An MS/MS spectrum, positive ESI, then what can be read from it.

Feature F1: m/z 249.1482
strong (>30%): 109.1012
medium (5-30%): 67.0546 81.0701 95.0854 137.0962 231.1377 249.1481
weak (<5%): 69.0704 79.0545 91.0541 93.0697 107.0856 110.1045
The ion is C15H21O3+. Estimated probability 1.00. Retention 5.5 min.
Peak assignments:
- 249.1481 C15H21O3+ (precursor)
- 231.1377 C15H19O2+ loss of H2O
- 137.0962 C9H13O+
- 109.1012 C8H13+
- 95.0854 C7H11+
- 93.0697 C7H9+
- 81.0701 C6H9+
- 67.0546 C5H7+

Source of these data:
Source given for the study: C57BL/6N
MS platform: Q Exactive
Sample: latitude and longitude as deposited: 42.06 N, 87.67 W; time: post stress; material: rodent bedding; method: C18 reverse phase, positive mode, Q Exactive; extract: methanol-water (1:1)
Study: ONR Primary - Stool
